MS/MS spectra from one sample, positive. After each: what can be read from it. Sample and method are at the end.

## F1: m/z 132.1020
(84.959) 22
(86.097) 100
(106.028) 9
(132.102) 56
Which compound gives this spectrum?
Likely formula C6H13NO2 ([M+H]+, ion C6H14NO2+). Class: Carboxylic acids and derivatives. tR 2.2 min.
Structure candidates for C6H13NO2 [M+H]+, most likely first: Isoleucine, CCC(C)C(N)C(=O)O: 0.27; Leucine, CC(C)CC(N)C(=O)O: 0.04; something else: 0.69
Fragment ions: m/z 86.097 C5H12N+ (CH2O2 lost); m/z 132.102 precursor

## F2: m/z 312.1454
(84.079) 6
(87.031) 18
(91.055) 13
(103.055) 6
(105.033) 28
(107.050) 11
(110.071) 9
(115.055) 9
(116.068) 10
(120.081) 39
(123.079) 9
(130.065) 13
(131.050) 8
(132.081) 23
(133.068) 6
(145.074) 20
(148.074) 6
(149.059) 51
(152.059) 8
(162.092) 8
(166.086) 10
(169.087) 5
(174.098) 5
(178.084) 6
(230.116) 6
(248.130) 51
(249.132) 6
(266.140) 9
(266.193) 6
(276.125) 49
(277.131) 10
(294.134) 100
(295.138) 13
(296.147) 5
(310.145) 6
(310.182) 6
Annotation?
Likely formula C15H21NO6 ([M+H]+, ion C15H22NO6+). tR 2.6 min.
Fragment ions: m/z 91.055 C7H7+; m/z 103.055 C8H7+; m/z 105.033 C7H5O+; m/z 107.050 C7H7O+; m/z 115.055 C9H7+ (C6H15NO6 lost); m/z 120.081 C8H10N+ (C7H12O6 lost); m/z 130.065 C9H8N+ (C6H14O6 lost); m/z 131.050 C9H7O+ (C6H15NO5 lost); m/z 132.081 C9H10N+ (C6H12O6 lost); m/z 162.092 C10H12NO+ (C5H10O5 lost); m/z 166.086 C9H12NO2+ (C6H10O4 lost); m/z 169.087 C9H13O3+ (C6H9NO3 lost); m/z 294.134 C15H20NO5+ (H2O lost)

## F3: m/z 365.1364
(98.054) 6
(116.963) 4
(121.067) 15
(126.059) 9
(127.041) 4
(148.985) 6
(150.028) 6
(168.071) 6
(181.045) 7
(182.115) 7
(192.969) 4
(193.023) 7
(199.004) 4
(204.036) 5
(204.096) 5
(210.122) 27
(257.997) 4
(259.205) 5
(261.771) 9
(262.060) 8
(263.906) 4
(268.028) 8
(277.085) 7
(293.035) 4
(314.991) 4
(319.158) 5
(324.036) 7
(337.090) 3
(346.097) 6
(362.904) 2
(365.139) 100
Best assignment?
Not annotated. tR 2.3 min.

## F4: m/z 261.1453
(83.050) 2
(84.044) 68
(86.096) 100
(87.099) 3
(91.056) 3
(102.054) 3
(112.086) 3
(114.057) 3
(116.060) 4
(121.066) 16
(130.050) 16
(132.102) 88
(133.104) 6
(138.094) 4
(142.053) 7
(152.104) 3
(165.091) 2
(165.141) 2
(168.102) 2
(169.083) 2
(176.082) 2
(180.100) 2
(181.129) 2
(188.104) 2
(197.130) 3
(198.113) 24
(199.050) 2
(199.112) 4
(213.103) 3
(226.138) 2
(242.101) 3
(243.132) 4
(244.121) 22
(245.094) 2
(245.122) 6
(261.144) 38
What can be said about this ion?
Putatively gamma-Glutamylleucine (C11H20N2O5, [M+H]+): C(CC(=O)NC(CC(C)C)C(=O)O)C(N)C(=O)O No standard was run, so an isomer is possible. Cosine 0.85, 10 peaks. tR 2.6 min.
Fragment ions: m/z 84.044 C4H6NO+ (C7H15NO4 lost); m/z 86.096 C5H12N+ (C6H9NO5 lost); m/z 130.050 C5H8NO3+ (C6H13NO2 lost); m/z 132.102 C6H14NO2+ (C5H7NO3 lost); m/z 169.083 C4H13N2O5+ (C7H8 lost); m/z 198.113 C10H16NO3+ (CH5NO2 lost); m/z 261.144 precursor

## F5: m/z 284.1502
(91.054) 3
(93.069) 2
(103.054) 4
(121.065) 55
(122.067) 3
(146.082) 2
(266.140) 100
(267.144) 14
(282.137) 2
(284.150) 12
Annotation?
Likely formula C14H21NO5 ([M+H]+, ion C14H22NO5+). tR 2.1 min.
Fragment ions: m/z 121.065 C8H9O+ (C6H13NO4 lost); m/z 266.140 C14H20NO4+ (H2O lost); m/z 284.150 precursor

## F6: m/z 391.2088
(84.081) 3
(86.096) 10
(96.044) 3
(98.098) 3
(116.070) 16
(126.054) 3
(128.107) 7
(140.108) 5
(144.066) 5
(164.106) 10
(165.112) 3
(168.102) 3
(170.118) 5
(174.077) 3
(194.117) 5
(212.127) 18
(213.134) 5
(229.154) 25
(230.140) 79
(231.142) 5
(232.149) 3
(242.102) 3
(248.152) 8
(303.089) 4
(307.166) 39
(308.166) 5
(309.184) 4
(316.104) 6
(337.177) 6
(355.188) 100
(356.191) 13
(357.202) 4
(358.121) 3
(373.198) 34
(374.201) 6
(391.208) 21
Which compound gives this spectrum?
Likely formula C17H30N2O8 ([M+H]+, ion C17H31N2O8+). Class: Carboxylic acids and derivatives. tR 2.6 min.
Structure candidates for C17H30N2O8 [M+H]+, most likely first: CC(C)CC(NCC(=O)C(O)C(O)C(O)CO)C(=O)N1CCCC1C(=O)O (in silico): 0.17; CCC(C)C(NCC(=O)C(O)C(O)C(O)CO)C(=O)N1CCCC1C(=O)O (in silico): 0.03; something else: 0.80
Fragment ions: m/z 86.096 C5H12N+; m/z 116.070 C5H10NO2+; m/z 128.107 C7H14NO+; m/z 140.108 C8H14NO+; m/z 144.066 C6H10NO3+; m/z 164.106 C10H14NO+; m/z 170.118 C9H16NO2+; m/z 194.117 C11H16NO2+ (C6H15NO6 lost); m/z 212.127 C11H18NO3+ (C6H13NO5 lost); m/z 229.154 C11H21N2O3+ (C6H10O5 lost); m/z 307.166 C16H23N2O4+ (CH8O4 lost); m/z 337.177 C17H25N2O5+ (3 H2O lost); m/z 355.188 C17H27N2O6+ (2 H2O lost); m/z 373.198 C17H29N2O7+ (H2O lost); m/z 391.208 precursor

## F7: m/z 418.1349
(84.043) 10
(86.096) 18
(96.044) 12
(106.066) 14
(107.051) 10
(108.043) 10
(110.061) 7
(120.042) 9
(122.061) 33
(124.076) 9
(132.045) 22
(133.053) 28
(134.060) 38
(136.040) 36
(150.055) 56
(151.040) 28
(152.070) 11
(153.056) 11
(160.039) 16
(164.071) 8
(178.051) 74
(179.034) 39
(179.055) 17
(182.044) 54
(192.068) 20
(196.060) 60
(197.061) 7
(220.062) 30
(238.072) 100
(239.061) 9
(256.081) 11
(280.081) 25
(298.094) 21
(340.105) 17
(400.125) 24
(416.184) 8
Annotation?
Likely formula C17H23NO11 ([M+H]+, ion C17H24NO11+). tR 2.8 min.
Structure candidates for C17H23NO11 [M+H]+, most likely first: CC(=O)NC1C(O)C=C(C(=O)O)OC1C(OC(C)=O)C(COC(C)=O)OC(C)=O: 0.11; something else: 0.89
Fragment ions: m/z 86.096 C5H12N+; m/z 96.044 C5H6NO+; m/z 106.066 C7H8N+; m/z 110.061 C6H8NO+; m/z 122.061 C7H8NO+; m/z 124.076 C7H10NO+; m/z 132.045 C8H6NO+; m/z 133.053 C8H7NO+•; m/z 134.060 C8H8NO+; m/z 136.040 C7H6NO2+; m/z 150.055 C8H8NO2+; m/z 151.040 C8H7O3+; m/z 152.070 C8H10NO2+; m/z 153.056 C8H9O3+; m/z 160.039 C9H6NO2+; m/z 164.071 C9H10NO2+; m/z 178.051 C9H8NO3+; m/z 179.034 C9H7O4+; m/z 182.044 C8H8NO4+; m/z 196.060 C9H10NO4+; m/z 220.062 C11H10NO4+ (C6H14O7 lost); m/z 238.072 C11H12NO5+ (C6H12O6 lost); m/z 256.081 C11H14NO6+ (C6H10O5 lost); m/z 280.081 C13H14NO6+ (C4H10O5 lost); m/z 400.125 C17H22NO10+ (H2O lost)

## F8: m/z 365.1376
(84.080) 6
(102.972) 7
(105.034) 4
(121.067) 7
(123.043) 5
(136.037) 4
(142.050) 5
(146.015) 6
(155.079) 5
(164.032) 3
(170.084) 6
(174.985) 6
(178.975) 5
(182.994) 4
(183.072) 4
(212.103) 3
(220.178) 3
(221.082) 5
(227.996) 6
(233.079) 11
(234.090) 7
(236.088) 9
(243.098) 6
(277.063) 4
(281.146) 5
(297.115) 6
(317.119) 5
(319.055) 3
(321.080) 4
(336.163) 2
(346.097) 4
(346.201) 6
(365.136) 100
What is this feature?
Not annotated. tR 2.3 min.

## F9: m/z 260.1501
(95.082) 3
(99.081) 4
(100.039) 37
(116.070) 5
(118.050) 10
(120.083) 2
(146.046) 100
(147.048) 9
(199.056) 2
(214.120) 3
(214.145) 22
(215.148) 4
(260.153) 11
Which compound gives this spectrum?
Likely formula C12H21NO5 ([M+H]+, ion C12H22NO5+). tR 2.8 min.
Structure candidates for C12H21NO5 [M+H]+, most likely first: CCCCCC(=O)CC(NC(C)C(=O)O)C(=O)O (in silico): 0.20; something else: 0.80
Fragment ions: m/z 99.081 C6H11O+ (C6H11NO4 lost); m/z 100.039 C4H6NO2+ (C8H16O3 lost); m/z 116.070 C5H10NO2+ (C7H12O3 lost); m/z 118.050 C4H8NO3+ (C8H14O2 lost); m/z 146.046 C5H8NO4+ (C7H14O lost); m/z 214.145 C11H20NO3+ (CH2O2 lost)

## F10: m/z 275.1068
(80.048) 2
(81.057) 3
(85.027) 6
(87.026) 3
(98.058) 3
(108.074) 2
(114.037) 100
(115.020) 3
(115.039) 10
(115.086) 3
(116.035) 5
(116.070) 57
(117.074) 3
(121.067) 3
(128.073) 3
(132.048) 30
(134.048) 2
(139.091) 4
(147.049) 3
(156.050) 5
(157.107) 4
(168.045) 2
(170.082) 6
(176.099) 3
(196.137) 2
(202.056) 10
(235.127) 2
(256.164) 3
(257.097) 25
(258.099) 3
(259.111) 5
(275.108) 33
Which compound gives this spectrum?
Likely formula C11H18N2O4S ([M+H]+, ion C11H19N2O4S+). Class: Carboxylic acids and derivatives. tR 2.6 min.
Fragment ions: m/z 114.037 C5H8NS+ (C6H11NO4 lost); m/z 116.035 C4H6NO3+ (C7H13NOS lost); m/z 116.070 C5H10NO2+ (C6H9NO2S lost); m/z 132.048 C5H10NOS+ (C6H9NO3 lost); m/z 170.082 C8H12NO3+ (C3H7NOS lost); m/z 275.108 precursor

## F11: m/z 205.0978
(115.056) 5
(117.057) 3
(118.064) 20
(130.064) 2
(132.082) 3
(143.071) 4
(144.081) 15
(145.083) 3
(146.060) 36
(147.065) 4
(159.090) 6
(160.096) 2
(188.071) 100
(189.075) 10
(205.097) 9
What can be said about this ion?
Neutral formula C11H12N2O2 ([M+H]+); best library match Tryptophan, SMILES NC(Cc1c[nH]c2ccccc12)C(=O)O. The spectrum does not separate it from O=C(O)CNCc1c[nH]c2ccccc12. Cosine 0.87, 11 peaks. tR 2.5 min.
Fragment ions: m/z 118.064 C8H8N+ (C3H5NO2 lost); m/z 132.082 C9H10N+ (C2H3NO2 lost); m/z 144.081 C10H10N+ (CH3NO2 lost); m/z 146.060 C9H8NO+ (C2H5NO lost); m/z 188.071 C11H10NO2+ (NH3 lost); m/z 205.097 precursor

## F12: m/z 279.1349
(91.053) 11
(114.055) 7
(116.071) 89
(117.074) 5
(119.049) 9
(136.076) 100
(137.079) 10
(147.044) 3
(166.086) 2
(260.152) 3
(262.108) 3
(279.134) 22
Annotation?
[M+H]+ of tyrosyl-proline (C14H18N2O4); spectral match. NC(Cc1ccc(O)cc1)C(=O)N1CCCC1C(=O)O. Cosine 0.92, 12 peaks. tR 2.6 min.
Fragment ions: m/z 114.055 C5H8NO2+ (C9H11NO2 lost); m/z 116.071 C5H10NO2+ (C9H9NO2 lost); m/z 119.049 C8H7O+ (C6H12N2O3 lost); m/z 136.076 C8H10NO+ tyrosine immonium; m/z 147.044 C9H7O2+ (C5H12N2O2 lost); m/z 262.108 C14H16NO4+ (NH3 lost); m/z 279.134 precursor

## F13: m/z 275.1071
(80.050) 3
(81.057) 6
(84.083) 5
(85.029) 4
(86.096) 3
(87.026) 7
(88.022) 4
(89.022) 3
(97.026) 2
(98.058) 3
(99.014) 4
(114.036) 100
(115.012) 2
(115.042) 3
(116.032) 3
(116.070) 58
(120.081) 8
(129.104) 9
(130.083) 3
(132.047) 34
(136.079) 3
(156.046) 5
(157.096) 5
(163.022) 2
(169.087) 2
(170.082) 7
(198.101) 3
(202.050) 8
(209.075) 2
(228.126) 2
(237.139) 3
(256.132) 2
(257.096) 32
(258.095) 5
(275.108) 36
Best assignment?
Likely formula C11H18N2O4S ([M+H]+, ion C11H19N2O4S+). tR 2.6 min.
Fragment ions: m/z 85.029 C4H5O2+ (C7H14N2O2S lost); m/z 87.026 C4H7S+ (C7H12N2O4 lost); m/z 114.036 C5H8NS+ (C6H11NO4 lost); m/z 116.070 C5H10NO2+ (C6H9NO2S lost); m/z 120.081 C8H10N+ (C3H9NO4S lost); m/z 132.047 C5H10NOS+ (C6H9NO3 lost); m/z 157.096 C7H13N2O2+ (C4H6O2S lost); m/z 170.082 C8H12NO3+ (C3H7NOS lost); m/z 257.096 C11H17N2O3S+ (H2O lost); m/z 275.108 precursor

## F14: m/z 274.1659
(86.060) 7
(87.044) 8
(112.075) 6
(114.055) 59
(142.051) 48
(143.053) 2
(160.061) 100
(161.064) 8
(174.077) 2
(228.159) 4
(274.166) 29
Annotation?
Likely formula C13H23NO5 ([M+H]+, ion C13H24NO5+). Class: Carboxylic acids and derivatives. tR 2.8 min.
Structure candidates for C13H23NO5 [M+H]+, most likely first: CCCCCC(=O)CC(NCCCC(=O)O)C(=O)O (in silico): 0.21; something else: 0.79
Fragment ions: m/z 86.060 C4H8NO+ (C9H16O4 lost); m/z 87.044 C4H7O2+ (C9H17NO3 lost); m/z 112.075 C6H10NO+ (C7H14O4 lost); m/z 114.055 C5H8NO2+ (C8H16O3 lost); m/z 142.051 C6H8NO3+ (C7H16O2 lost); m/z 160.061 C6H10NO4+ (C7H14O lost); m/z 228.159 C12H22NO3+ (CH2O2 lost); m/z 274.166 precursor

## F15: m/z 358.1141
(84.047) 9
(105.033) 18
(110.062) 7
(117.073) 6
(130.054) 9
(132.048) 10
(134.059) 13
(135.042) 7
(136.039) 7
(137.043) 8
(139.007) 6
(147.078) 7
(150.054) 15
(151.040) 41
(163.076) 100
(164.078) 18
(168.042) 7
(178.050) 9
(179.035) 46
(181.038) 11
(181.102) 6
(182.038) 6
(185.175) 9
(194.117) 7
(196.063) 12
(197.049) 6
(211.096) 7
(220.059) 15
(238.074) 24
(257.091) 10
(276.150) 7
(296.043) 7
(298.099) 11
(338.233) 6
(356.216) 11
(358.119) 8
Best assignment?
Ion formula C15H20NO9+; adduct and structure open. Another ion of the same compound would help confirm this. tR 2.5 min.
Fragment ions: m/z 105.033 C7H5O+; m/z 136.039 C7H6NO2+; m/z 151.040 C8H7O3+; m/z 163.076 C10H11O2+ (C5H9NO7 lost); m/z 178.050 C9H8NO3+ (C6H12O6 lost); m/z 179.035 C9H7O4+ (C6H13NO5 lost); m/z 181.102 C14H13+ (CH7NO9 lost); m/z 194.117 C11H16NO2+ (C4H4O7 lost); m/z 211.096 C11H15O4+ (C4H5NO5 lost)

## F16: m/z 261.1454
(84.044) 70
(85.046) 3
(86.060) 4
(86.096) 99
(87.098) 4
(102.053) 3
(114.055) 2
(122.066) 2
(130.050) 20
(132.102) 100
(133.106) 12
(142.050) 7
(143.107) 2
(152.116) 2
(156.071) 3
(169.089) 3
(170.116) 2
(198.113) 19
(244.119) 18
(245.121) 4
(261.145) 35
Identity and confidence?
Neutral formula C11H20N2O5 ([M+H]+); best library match gamma-Glutamylleucine, SMILES CC(C)CC(NC(=O)CCC(N)C(=O)O)C(=O)O. A positional isomer or stereoisomer could give the same spectrum. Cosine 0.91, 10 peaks. tR 2.6 min.
Fragment ions: m/z 84.044 C4H6NO+ (C7H15NO4 lost); m/z 86.060 C4H8NO+ (C7H13NO4 lost); m/z 86.096 C5H12N+ (C6H9NO5 lost); m/z 130.050 C5H8NO3+ (C6H13NO2 lost); m/z 132.102 C6H14NO2+ (C5H7NO3 lost); m/z 142.050 C6H8NO3+ (C5H13NO2 lost); m/z 198.113 C10H16NO3+ (CH5NO2 lost); m/z 261.145 precursor

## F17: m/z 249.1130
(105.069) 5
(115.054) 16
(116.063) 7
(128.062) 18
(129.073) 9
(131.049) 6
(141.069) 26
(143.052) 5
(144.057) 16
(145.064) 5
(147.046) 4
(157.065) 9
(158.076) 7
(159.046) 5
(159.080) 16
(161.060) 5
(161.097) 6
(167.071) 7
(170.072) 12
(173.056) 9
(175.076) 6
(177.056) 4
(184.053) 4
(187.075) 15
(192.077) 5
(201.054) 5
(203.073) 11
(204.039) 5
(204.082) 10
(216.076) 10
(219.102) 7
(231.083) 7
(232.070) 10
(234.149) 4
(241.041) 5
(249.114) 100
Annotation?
Ion formula C14H17O4+; adduct and structure open. tR 2.9 min.
Fragment ions: m/z 105.069 C8H9+ (C6H8O4 lost); m/z 115.054 C9H7+ (C5H10O4 lost); m/z 116.063 C9H8+•; m/z 128.062 C10H8+•; m/z 131.049 C9H7O+ (C5H10O3 lost); m/z 141.069 C11H9+ (C3H8O4 lost); m/z 144.057 C10H8O+•; m/z 145.064 C10H9O+ (C4H8O3 lost); m/z 157.065 C11H9O+ (C3H8O3 lost); m/z 159.080 C11H11O+ (C3H6O3 lost); m/z 161.060 C10H9O2+ (C4H8O2 lost); m/z 161.097 C11H13O+ (C3H4O3 lost); m/z 167.071 C9H11O3+ (C5H6O lost); m/z 170.072 C12H10O+•; m/z 175.076 C11H11O2+ (C3H6O2 lost); m/z 184.053 C12H8O2+•; m/z 187.075 C12H11O2+ (C2H6O2 lost); m/z 201.054 C12H9O3+ (C2H8O lost); m/z 219.102 C13H15O3+ (CH2O lost); m/z 249.114 precursor

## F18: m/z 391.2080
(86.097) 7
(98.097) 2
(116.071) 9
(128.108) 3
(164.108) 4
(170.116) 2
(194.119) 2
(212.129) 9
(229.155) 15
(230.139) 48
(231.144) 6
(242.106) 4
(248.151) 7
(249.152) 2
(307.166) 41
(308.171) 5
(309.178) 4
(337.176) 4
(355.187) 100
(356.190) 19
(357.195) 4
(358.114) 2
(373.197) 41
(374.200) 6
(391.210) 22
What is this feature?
Likely formula C17H30N2O8 ([M+H]+, ion C17H31N2O8+). tR 2.7 min.
Structure candidates for C17H30N2O8 [M+H]+, most likely first: CC(C)CC(NCC(=O)C(O)C(O)C(O)CO)C(=O)N1CCCC1C(=O)O (in silico): 0.17; CCC(C)C(NCC(=O)C(O)C(O)C(O)CO)C(=O)N1CCCC1C(=O)O (in silico): 0.03; something else: 0.80
Fragment ions: m/z 86.097 C5H12N+; m/z 116.071 C5H10NO2+; m/z 164.108 C10H14NO+; m/z 212.129 C11H18NO3+ (C6H13NO5 lost); m/z 229.155 C11H21N2O3+ (C6H10O5 lost); m/z 230.139 C11H20NO4+ (C6H11NO4 lost); m/z 307.166 C16H23N2O4+ (CH8O4 lost); m/z 337.176 C17H25N2O5+ (3 H2O lost); m/z 355.187 C17H27N2O6+ (2 H2O lost); m/z 373.197 C17H29N2O7+ (H2O lost); m/z 391.210 precursor

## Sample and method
Organism: Homo sapiens
Mass spectrometer: maXis
Material: stool
Extract: 90% ethanol
Treatment: antibiotic use: <1 week
Cesarean delivery: No
Clinical group: rotavirus vaccine responder
Dataset: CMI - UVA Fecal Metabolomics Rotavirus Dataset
Tags: CMI, GNPS, Fecal, Metabolomics
